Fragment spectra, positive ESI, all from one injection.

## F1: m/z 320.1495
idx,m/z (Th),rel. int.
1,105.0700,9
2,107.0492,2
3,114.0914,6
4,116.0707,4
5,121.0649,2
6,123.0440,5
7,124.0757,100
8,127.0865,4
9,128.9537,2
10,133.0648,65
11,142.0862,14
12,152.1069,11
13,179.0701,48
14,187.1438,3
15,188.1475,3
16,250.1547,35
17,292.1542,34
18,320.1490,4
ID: Composition C17H22NO5+; not identified further. Elutes at 4.4 min.
Annotated peaks: 320.1490 C17H22NO5+ (precursor); 292.1542 C16H22NO4+ loss of CO; 179.0701 C10H11O3+; 152.1069 C9H14NO+; 142.0862 C7H12NO2+; 133.0648 C9H9O+; 124.0757 C7H10NO+; 123.0440 C7H7O2+; 114.0914 C6H12NO+; 105.0700 C8H9+

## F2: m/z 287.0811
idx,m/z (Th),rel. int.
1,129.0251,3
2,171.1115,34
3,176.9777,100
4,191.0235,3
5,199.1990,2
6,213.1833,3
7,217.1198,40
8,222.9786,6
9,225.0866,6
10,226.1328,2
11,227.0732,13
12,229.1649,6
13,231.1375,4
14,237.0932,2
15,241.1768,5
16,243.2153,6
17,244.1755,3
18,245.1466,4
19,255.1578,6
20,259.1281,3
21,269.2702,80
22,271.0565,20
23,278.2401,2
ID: Unknown. Elutes at 6.0 min.

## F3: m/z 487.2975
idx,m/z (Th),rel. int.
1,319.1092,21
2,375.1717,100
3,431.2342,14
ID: Likely formula C29H43O4P ([M+H]+, ion C29H44O4P+). Likely class: Organic phosphoric acids and derivatives. Elutes at 2.7 min.
Annotated peaks: 431.2342 C25H36O4P+ loss of C4H8; 375.1717 C21H28O4P+; 319.1092 C17H20O4P+
Candidates for C29H43O4P [M+H]+, with the chance of each: CC(C)(C)c1cc2c(c(C(C)(C)C)c1)OP(=O)(O)Oc1c(cc(C(C)(C)C)cc1C(C)(C)C)C2 (33%); CC(C)(C)c1ccc2c(C(C)(C)C)c1Cc1c(C(C)(C)C)ccc(c1C(C)(C)C)OP(=O)(O)O2 (4%); COP1(=O)Oc2c(cc(C(C)(C)C)cc2C(C)(C)C)-c2cc(C(C)(C)C)cc(C(C)(C)C)c2O1 (4%); CC(C)(C)c1cc2c(c(C(C)(C)C)c1)Cc1c(cc(C(C)(C)C)cc1C(C)(C)C)OP(=O)(O)O2 (4%); something else (55%)

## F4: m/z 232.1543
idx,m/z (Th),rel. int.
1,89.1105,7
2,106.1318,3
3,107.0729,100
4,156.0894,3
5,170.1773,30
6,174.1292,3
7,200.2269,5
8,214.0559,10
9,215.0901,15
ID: Composition C11H22NO4+; not identified further. Elutes at 4.7 min.
Annotated peaks: 107.0729 C7H9N+•

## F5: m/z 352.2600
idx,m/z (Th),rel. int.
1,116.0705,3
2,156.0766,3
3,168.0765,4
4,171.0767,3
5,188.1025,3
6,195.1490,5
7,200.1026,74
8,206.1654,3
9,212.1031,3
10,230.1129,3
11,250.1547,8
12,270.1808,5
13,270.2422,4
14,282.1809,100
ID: Best ion formula, uncertain: C19H34N3O3+. Elutes at 5.9 min.
Annotated peaks: 282.1809 C14H24N3O3+ loss of C5H10; 270.1808 C13H24N3O3+ loss of C6H10; 250.1547 C13H20N3O2+; 200.1026 C8H14N3O3+; 195.1490 C11H19N2O+

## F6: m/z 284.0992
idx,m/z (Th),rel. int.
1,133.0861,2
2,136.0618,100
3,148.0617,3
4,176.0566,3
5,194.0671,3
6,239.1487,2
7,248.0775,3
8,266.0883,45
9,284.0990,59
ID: Likely formula C10H13N5O5 ([M+H]+, ion C10H14N5O5+). Elutes at 3.2 min.
Annotated peaks: 284.0990 C10H14N5O5+ (precursor); 266.0883 C10H12N5O4+ loss of H2O; 136.0618 C5H6N5+

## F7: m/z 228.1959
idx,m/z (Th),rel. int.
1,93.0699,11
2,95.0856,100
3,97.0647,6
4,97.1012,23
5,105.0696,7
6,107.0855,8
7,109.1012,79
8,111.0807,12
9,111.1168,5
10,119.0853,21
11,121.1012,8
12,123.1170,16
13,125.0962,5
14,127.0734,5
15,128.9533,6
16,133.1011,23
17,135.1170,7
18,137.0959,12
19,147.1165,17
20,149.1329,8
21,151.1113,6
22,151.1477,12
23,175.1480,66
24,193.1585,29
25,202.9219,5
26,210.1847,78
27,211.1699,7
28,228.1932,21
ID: Composition C13H26NO2+; not identified further. Likely class: Fatty Acyls. Elutes at 5.2 min.
Annotated peaks: 228.1932 C13H26NO2+ (precursor); 211.1699 C13H23O2+ loss of NH3; 210.1847 C13H24NO+ loss of H2O; 193.1585 C13H21O+ loss of H2O + NH3; 175.1480 C13H19+ loss of 2 H2O + NH3; 151.1477 C11H19+ loss of C2H7NO2; 151.1113 C10H15O+ loss of C3H11NO; 149.1329 C11H17+ loss of C2H9NO2; 147.1165 C11H15+ loss of C2H11NO2; 135.1170 C10H15+ loss of C3H11NO2; 133.1011 C10H13+ loss of C3H13NO2; 125.0962 C8H13O+; 123.1170 C9H15+; 121.1012 C9H13+; 119.0853 C9H11+; 111.1168 C8H15+; 111.0807 C7H11O+; 109.1012 C8H13+; 107.0855 C8H11+; 105.0696 C8H9+; 97.1012 C7H13+; 97.0647 C6H9O+; 95.0856 C7H11+; 93.0699 C7H9+

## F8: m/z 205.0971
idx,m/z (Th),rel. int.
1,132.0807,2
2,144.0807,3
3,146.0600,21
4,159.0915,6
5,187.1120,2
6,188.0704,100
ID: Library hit: Tryptophan; C11H12N2O2; [M+H]+; NC(Cc1c[nH]c2ccccc12)C(=O)O. The spectrum does not separate it from O=C(O)CNCc1c[nH]c2ccccc12. Class: Organoheterocyclic compounds / Indoles and derivatives. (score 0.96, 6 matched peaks). Elutes at 3.8 min.
Annotated peaks: 188.0704 C11H10NO2+ loss of NH3; 159.0915 C10H11N2+ loss of CH2O2; 146.0600 C9H8NO+ loss of C2H5NO; 144.0807 C10H10N+ loss of CH3NO2; 132.0807 C9H10N+ loss of C2H3NO2

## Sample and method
Source: Homo sapiens
MS platform: LTQ Orbitrap Velos
Study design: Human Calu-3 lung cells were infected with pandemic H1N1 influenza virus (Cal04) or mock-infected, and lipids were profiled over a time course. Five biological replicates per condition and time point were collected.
Strain: Calu-3
Extract: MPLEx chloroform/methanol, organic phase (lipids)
Treatment: mock infection
Method: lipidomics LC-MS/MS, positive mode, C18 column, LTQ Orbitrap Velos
Time: 48 h
Material: cultured lung cells, lipid extract
Dataset: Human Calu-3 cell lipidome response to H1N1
Keywords: omics, lipidomics, H7N9
